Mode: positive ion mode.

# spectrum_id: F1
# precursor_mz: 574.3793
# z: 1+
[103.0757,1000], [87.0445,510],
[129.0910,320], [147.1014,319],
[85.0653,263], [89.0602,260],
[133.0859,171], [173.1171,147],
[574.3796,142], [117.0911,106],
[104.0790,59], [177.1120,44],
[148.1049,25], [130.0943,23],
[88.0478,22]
C26H56NO12+; most likely C26H52O12 as [M+NH4]+. No structure assigned. Class: Organooxygen compounds. Eluted at 3.5 min.
Candidates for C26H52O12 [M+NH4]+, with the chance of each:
  C=CCOCCOCCOCCOCCOCCOCCOCCOCCOCCOCCOCCOC: 50%
  COCCOCCOCCOCCOCCOCCOCCOCCOCCOCCOC1CCCCO1: 6%
  COCCOCCOCCOCCOCCOCCOCCOCCOCCOCCC(=O)OC(C)(C)C: 5%
  not listed: 39%
Peak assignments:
  85.0653: C5H9O+
  87.0445: C4H7O2+
  89.0602: C4H9O2+
  103.0757: C5H11O2+
  117.0911: C6H13O2+
  129.0910: C7H13O2+
  133.0859: C6H13O3+
  147.1014: C7H15O3+
  173.1171: C9H17O3+
  177.1120: C8H17O4+
  574.3796: precursor

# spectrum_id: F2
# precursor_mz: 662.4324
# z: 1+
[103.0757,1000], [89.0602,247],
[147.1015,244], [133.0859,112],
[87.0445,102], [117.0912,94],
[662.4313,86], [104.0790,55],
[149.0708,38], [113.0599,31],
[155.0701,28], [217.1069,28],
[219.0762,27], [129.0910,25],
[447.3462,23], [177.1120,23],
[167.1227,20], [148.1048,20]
C30H64NO14+; most likely C30H60O14 as [M+NH4]+. No structure assigned. Class: Organooxygen compounds. Eluted at 4.0 min.
Candidates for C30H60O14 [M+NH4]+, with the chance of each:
  C=CCOCCOCCOCCOCCOCCOCCOCCOCCOCCOCCOCCOCCOCCOC: 30%
  COCCOCCOCCOCCOCCOCCOCCOCCOCCOCCOCCOCCOC1CCCCO1: 11%
  COCCOCCOCCOCCOCCOCCOCCOCCOCCOCCOCCOCCC(=O)OC(C)(C)C: 5%
  C=COCCCOCCOCCOCCOCCOCCOCCOCCOCCOCCOCCOCCOCCOC: 4%
  not listed: 50%
Peak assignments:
  87.0445: C4H7O2+
  89.0602: C4H9O2+
  103.0757: C5H11O2+
  117.0912: C6H13O2+
  133.0859: C6H13O3+
  147.1015: C7H15O3+
  662.4313: precursor

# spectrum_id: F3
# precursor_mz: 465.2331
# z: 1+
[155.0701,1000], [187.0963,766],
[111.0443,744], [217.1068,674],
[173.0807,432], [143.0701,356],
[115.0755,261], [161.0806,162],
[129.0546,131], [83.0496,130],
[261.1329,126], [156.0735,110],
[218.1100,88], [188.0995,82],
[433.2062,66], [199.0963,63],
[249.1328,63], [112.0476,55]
C21H37O11+; most likely C21H36O11 as [M+H]+. No structure assigned. Class: Carboxylic acids and derivatives. Eluted at 3.9 min.
Peak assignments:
  83.0496: C5H7O+
  111.0443: C6H7O2+
  115.0755: C6H11O2+
  129.0546: C6H9O3+
  143.0701: C7H11O3+
  161.0806: C7H13O4+
  187.0963: C9H15O4+
  199.0963: C10H15O4+
  217.1068: C10H17O5+
  249.1328: C11H21O6+
  261.1329: C12H21O6+
  433.2062: C20H33O10+ (loss of CH4O)

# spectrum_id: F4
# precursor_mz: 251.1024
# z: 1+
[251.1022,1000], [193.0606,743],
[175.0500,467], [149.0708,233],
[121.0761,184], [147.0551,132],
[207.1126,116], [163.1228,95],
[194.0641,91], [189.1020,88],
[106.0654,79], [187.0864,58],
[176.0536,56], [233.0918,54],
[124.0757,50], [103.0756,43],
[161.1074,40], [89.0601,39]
C12H15N2O4+; most likely C12H14N2O4 as [M+H]+. No structure assigned. Eluted at 3.8 min.
Peak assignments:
  89.0601: C4H9O2+
  103.0756: C5H11O2+
  106.0654: C7H8N+
  121.0761: C7H9N2+
  124.0757: C7H10NO+
  147.0551: C8H7N2O+
  149.0708: C8H9N2O+
  161.1074: C10H13N2+ (loss of C2H2O4)
  163.1228: C10H15N2+ (loss of C2O4)
  175.0500: C9H7N2O2+ (loss of C3H8O2)
  187.0864: C11H11N2O+ (loss of CH2O2 + H2O)
  189.1020: C11H13N2O+ (loss of CH2O3)
  193.0606: C9H9N2O3+ (loss of C3H6O)
  207.1126: C11H15N2O2+ (loss of CO2)
  233.0918: C12H13N2O3+ (loss of H2O)
  251.1022: precursor

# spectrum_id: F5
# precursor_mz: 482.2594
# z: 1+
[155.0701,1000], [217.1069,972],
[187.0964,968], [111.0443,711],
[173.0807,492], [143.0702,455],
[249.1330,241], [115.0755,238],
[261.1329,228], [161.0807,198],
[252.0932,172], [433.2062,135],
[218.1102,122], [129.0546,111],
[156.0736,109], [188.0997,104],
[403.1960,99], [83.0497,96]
C21H40NO11+; most likely C21H36O11 as [M+NH4]+. No structure assigned. Eluted at 3.9 min.
Peak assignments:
  83.0497: C5H7O+
  111.0443: C6H7O2+
  115.0755: C6H11O2+
  129.0546: C6H9O3+
  143.0702: C7H11O3+
  161.0807: C7H13O4+
  187.0964: C9H15O4+
  217.1069: C10H17O5+
  249.1330: C11H21O6+
  261.1329: C12H21O6+
  403.1960: C19H31O9+ (loss of C2H9NO2)
  433.2062: C20H33O10+ (loss of CH7NO)

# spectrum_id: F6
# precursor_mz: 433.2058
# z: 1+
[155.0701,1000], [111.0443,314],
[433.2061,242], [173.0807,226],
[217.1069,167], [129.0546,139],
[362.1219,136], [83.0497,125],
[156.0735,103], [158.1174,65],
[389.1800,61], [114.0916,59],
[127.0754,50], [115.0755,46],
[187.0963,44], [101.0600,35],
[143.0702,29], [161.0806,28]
The ion is C20H33O10+. Class: Carboxylic acids and derivatives. May be an in-source fragment. Eluted at 3.6 min.
Peak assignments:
  83.0497: C5H7O+
  111.0443: C6H7O2+
  115.0755: C6H11O2+
  127.0754: C7H11O2+
  129.0546: C6H9O3+
  187.0963: C9H15O4+
  217.1069: C10H17O5+
  389.1800: C18H29O9+ (loss of C2H4O)
  433.2061: precursor

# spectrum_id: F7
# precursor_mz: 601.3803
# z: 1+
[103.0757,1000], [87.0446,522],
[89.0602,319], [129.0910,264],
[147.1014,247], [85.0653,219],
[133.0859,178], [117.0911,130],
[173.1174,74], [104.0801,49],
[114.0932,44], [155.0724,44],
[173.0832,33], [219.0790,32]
The ion is C28H57O13+. Eluted at 3.7 min.
Peak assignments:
  85.0653: C5H9O+
  87.0446: C4H7O2+
  89.0602: C4H9O2+
  103.0757: C5H11O2+
  117.0911: C6H13O2+
  129.0910: C7H13O2+
  133.0859: C6H13O3+
  147.1014: C7H15O3+
  173.1174: C9H17O3+

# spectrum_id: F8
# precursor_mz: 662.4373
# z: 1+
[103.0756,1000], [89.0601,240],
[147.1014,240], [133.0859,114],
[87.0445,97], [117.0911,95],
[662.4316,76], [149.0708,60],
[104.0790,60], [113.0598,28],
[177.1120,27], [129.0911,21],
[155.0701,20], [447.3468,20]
C30H64NO14+; most likely C30H60O14 as [M+NH4]+. No structure assigned. Class: Organooxygen compounds. Eluted at 4.0 min.
Candidates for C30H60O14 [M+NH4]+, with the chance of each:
  C=CCOCCOCCOCCOCCOCCOCCOCCOCCOCCOCCOCCOCCOCCOC: 30%
  COCCOCCOCCOCCOCCOCCOCCOCCOCCOCCOCCOCCOC1CCCCO1: 11%
  COCCOCCOCCOCCOCCOCCOCCOCCOCCOCCOCCOCCC(=O)OC(C)(C)C: 5%
  C=COCCCOCCOCCOCCOCCOCCOCCOCCOCCOCCOCCOCCOCCOC: 4%
  not listed: 50%
Peak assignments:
  87.0445: C4H7O2+
  89.0601: C4H9O2+
  103.0756: C5H11O2+
  117.0911: C6H13O2+
  133.0859: C6H13O3+
  147.1014: C7H15O3+
  662.4316: precursor

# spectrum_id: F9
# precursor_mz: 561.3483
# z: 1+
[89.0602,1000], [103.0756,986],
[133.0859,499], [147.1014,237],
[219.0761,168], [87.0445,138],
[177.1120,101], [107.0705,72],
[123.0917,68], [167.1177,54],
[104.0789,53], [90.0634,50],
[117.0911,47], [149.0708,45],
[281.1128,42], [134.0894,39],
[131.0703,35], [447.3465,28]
The ion is C25H53O13+. Class: Organooxygen compounds. Eluted at 3.9 min.
Peak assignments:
  87.0445: C4H7O2+
  89.0602: C4H9O2+
  103.0756: C5H11O2+
  107.0705: C4H11O3+
  117.0911: C6H13O2+
  133.0859: C6H13O3+
  147.1014: C7H15O3+
  177.1120: C8H17O4+

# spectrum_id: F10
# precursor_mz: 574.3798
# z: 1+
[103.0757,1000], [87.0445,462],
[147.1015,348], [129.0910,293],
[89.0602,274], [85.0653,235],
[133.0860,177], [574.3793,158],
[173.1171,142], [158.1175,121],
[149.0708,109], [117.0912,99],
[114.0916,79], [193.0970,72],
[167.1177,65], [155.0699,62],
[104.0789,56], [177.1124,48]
C26H56NO12+; most likely C26H52O12 as [M+NH4]+. No structure assigned. Class: Organooxygen compounds. Eluted at 3.6 min.
Candidates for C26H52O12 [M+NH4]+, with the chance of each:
  C=CCOCCOCCOCCOCCOCCOCCOCCOCCOCCOCCOCCOC: 50%
  COCCOCCOCCOCCOCCOCCOCCOCCOCCOCCOC1CCCCO1: 6%
  COCCOCCOCCOCCOCCOCCOCCOCCOCCOCCC(=O)OC(C)(C)C: 5%
  not listed: 39%
Peak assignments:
  85.0653: C5H9O+
  87.0445: C4H7O2+
  89.0602: C4H9O2+
  103.0757: C5H11O2+
  117.0912: C6H13O2+
  129.0910: C7H13O2+
  133.0860: C6H13O3+
  147.1015: C7H15O3+
  158.1175: C8H16NO2+
  173.1171: C9H17O3+
  177.1124: C8H17O4+
  574.3793: precursor

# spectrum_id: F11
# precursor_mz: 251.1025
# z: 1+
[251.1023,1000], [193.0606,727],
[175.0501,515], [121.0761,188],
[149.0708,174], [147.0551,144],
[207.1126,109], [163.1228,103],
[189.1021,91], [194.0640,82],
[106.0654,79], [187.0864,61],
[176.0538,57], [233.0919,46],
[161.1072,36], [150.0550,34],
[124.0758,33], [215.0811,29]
The ion is C12H15N2O4+. Eluted at 3.6 min.
Peak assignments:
  106.0654: C7H8N+
  121.0761: C7H9N2+
  124.0758: C7H10NO+
  147.0551: C8H7N2O+
  149.0708: C8H9N2O+
  150.0550: C8H8NO2+
  161.1072: C10H13N2+ (loss of C2H2O4)
  163.1228: C10H15N2+ (loss of C2O4)
  175.0501: C9H7N2O2+ (loss of C3H8O2)
  187.0864: C11H11N2O+ (loss of CH2O2 + H2O)
  189.1021: C11H13N2O+ (loss of CH2O3)
  193.0606: C9H9N2O3+ (loss of C3H6O)
  207.1126: C11H15N2O2+ (loss of CO2)
  233.0919: C12H13N2O3+ (loss of H2O)
  251.1023: precursor

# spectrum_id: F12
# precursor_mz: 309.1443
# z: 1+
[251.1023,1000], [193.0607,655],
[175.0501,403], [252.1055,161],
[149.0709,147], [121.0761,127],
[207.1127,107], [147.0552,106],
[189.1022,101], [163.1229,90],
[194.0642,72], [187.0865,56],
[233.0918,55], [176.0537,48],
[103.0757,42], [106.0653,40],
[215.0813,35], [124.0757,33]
C15H21N2O5+; most likely C15H20N2O5 as [M+H]+. No structure assigned. Eluted at 3.7 min.
Peak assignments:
  103.0757: C5H11O2+
  121.0761: C7H9N2+
  147.0552: C8H7N2O+
  149.0709: C8H9N2O+
  163.1229: C10H15N2+
  175.0501: C9H7N2O2+
  187.0865: C11H11N2O+
  189.1022: C11H13N2O+
  193.0607: C9H9N2O3+
  207.1127: C11H15N2O2+
  233.0918: C12H13N2O3+ (loss of C3H8O2)
  251.1023: C12H15N2O4+ (loss of C3H6O)

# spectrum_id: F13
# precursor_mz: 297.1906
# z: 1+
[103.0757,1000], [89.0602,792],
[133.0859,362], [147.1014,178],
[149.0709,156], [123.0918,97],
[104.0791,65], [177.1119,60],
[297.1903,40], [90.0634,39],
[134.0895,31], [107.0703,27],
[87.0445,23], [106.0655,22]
C13H29O7+; most likely C13H28O7 as [M+H]+. No structure assigned. Class: Organooxygen compounds. Eluted at 3.6 min.
Candidates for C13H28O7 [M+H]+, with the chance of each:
  hexaethylene glycol monomethyl ether, COCCOCCOCCOCCOCCOCCO: 56%
  not listed: 44%
Peak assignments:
  89.0602: C4H9O2+
  103.0757: C5H11O2+
  133.0859: C6H13O3+
  147.1014: C7H15O3+
  177.1119: C8H17O4+
  297.1903: precursor

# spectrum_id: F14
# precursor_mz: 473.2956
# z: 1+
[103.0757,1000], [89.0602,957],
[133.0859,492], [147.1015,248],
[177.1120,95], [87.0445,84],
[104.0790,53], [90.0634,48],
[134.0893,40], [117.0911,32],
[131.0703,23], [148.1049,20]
Level 3: related to the [M+H]+ ion of undecaethylene glycol, OCCOCCOCCOCCOCCOCCOCCOCCOCCOCCOCCO, with -CH2O (-30.0106 Da). So [M+H]+ of C21H44O11. The formula is firmer than the structure. Eluted at 3.9 min.
Peak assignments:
  87.0445: C4H7O2+
  89.0602: C4H9O2+
  103.0757: C5H11O2+
  117.0911: C6H13O2+
  131.0703: C6H11O3+
  133.0859: C6H13O3+
  147.1015: C7H15O3+
  177.1120: C8H17O4+

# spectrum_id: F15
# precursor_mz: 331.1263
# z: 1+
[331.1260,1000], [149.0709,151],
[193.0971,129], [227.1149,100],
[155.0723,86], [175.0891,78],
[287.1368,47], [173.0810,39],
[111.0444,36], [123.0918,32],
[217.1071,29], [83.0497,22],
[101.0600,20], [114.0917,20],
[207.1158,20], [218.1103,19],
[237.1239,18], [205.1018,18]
The ion is C15H20N2NaO5+. Another ion of the same compound would help confirm this. Eluted at 3.6 min.
Peak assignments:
  83.0497: C5H7O+
  101.0600: C5H9O2+
  111.0444: C6H7O2+
  114.0917: C6H12NO+
  123.0918: C7H11N2+
  149.0709: C8H9N2O+
  227.1149: C12H16N2NaO+
  287.1368: C14H20N2NaO3+ (loss of CO2)
  331.1260: precursor

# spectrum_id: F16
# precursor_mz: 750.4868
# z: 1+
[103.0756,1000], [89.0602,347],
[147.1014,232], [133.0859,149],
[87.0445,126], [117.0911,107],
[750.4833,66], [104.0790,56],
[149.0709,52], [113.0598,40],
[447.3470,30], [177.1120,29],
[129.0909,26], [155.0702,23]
C34H72NO16+; most likely C34H68O16 as [M+NH4]+. No structure assigned. Class: Organooxygen compounds. Eluted at 4.1 min.
Candidates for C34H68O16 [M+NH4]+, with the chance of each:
  C=CCOCCOCCOCCOCCOCCOCCOCCOCCOCCOCCOCCOCCOCCOCCOCCOC: 44%
  C=C(C)OCCOCCOCCOCCOCCOCCOCCOCCOCCOCCOCCOCCOCCOCCOCCOC (in silico): 3%
  C=COCCCOCCOCCOCCOCCOCCOCCOCCOCCOCCOCCOCCOCCOCCOCCOC: 3%
  COCCOCCOCCOCCOCCOCCOCCOCCOCCOCCOCCOCCOCCOCCOC1CCCCO1 (in silico): 3%
  not listed: 47%
Peak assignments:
  87.0445: C4H7O2+
  89.0602: C4H9O2+
  103.0756: C5H11O2+
  113.0598: C6H9O2+
  117.0911: C6H13O2+
  133.0859: C6H13O3+
  147.1014: C7H15O3+
  750.4833: precursor

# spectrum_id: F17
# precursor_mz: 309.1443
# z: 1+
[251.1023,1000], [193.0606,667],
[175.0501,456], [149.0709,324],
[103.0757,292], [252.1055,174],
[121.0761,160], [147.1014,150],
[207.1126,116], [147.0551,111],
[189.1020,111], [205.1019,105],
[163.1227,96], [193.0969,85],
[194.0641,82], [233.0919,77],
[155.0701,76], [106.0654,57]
C15H21N2O5+; most likely C15H20N2O5 as [M+H]+. No structure assigned. Eluted at 3.5 min.
Peak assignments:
  103.0757: C5H11O2+
  106.0654: C7H8N+
  121.0761: C7H9N2+
  147.0551: C8H7N2O+
  147.1014: C7H15O3+
  149.0709: C8H9N2O+
  163.1227: C10H15N2+
  175.0501: C9H7N2O2+
  189.1020: C11H13N2O+
  193.0606: C9H9N2O3+
  193.0969: C10H13N2O2+
  207.1126: C11H15N2O2+
  233.0919: C12H13N2O3+ (loss of C3H8O2)
  251.1023: C12H15N2O4+ (loss of C3H6O)

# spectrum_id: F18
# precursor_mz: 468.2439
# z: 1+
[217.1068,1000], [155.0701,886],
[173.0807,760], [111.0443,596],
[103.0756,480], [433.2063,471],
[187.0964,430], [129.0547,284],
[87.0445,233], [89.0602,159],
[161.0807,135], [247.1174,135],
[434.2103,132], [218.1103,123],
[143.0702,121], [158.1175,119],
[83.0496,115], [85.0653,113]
C20H38NO11+; most likely C20H34O11 as [M+NH4]+. No structure assigned. Class: Carboxylic acids and derivatives. Eluted at 3.6 min.
Candidates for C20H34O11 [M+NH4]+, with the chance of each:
  O=C(O)CCCCC(=O)OCCOCCOCCOCCOC(=O)CCCCC(=O)O: 7%
  O=C(CCCCC(=O)OCCOCCOC(=O)CCCCC(=O)OCCO)OCCO (in silico): 5%
  not listed: 88%
Peak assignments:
  83.0496: C5H7O+
  85.0653: C5H9O+
  87.0445: C4H7O2+
  89.0602: C4H9O2+
  103.0756: C5H11O2+
  111.0443: C6H7O2+
  129.0547: C6H9O3+
  143.0702: C7H11O3+
  158.1175: C8H16NO2+
  161.0807: C7H13O4+
  187.0964: C9H15O4+
  217.1068: C10H17O5+
  247.1174: C11H19O6+
  433.2063: C20H33O10+ (loss of H2O + NH3)

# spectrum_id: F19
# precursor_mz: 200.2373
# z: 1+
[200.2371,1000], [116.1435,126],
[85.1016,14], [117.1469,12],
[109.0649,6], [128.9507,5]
The ion is C13H30N+. Class: Organonitrogen compounds. Eluted at 3.8 min.
Peak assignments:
  85.1016: C6H13+
  116.1435: C7H18N+ (loss of C6H12)
  200.2371: precursor

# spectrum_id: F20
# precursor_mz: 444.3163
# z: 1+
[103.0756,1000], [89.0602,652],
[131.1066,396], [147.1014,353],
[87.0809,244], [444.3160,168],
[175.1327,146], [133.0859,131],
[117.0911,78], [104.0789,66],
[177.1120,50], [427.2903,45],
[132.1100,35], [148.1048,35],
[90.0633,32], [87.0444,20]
C20H46NO9+; most likely C20H42O9 as [M+NH4]+. No structure assigned. Class: Organooxygen compounds. Eluted at 3.5 min.
Candidates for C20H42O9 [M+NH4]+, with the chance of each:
  CCCOCCOCCOCCOCCOCCOCCOCCOCCOC: 35%
  COCCOCCOCCOCCOCCOCCOCCOCCOC(C)C: 8%
  not listed: 57%
Peak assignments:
  87.0809: C5H11O+
  89.0602: C4H9O2+
  103.0756: C5H11O2+
  117.0911: C6H13O2+
  131.1066: C7H15O2+
  133.0859: C6H13O3+
  147.1014: C7H15O3+
  175.1327: C9H19O3+
  177.1120: C8H17O4+
  427.2903: C20H43O9+ (loss of NH3)
  444.3160: precursor

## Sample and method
Species: Homo sapiens
Instrument: Q Exactive
Study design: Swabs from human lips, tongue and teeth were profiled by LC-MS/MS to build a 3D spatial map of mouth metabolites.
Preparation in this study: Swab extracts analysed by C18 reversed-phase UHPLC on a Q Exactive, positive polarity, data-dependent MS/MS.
Method: C18 RP-UHPLC, Q Exactive, positive mode
Material: mouth swab
Dataset: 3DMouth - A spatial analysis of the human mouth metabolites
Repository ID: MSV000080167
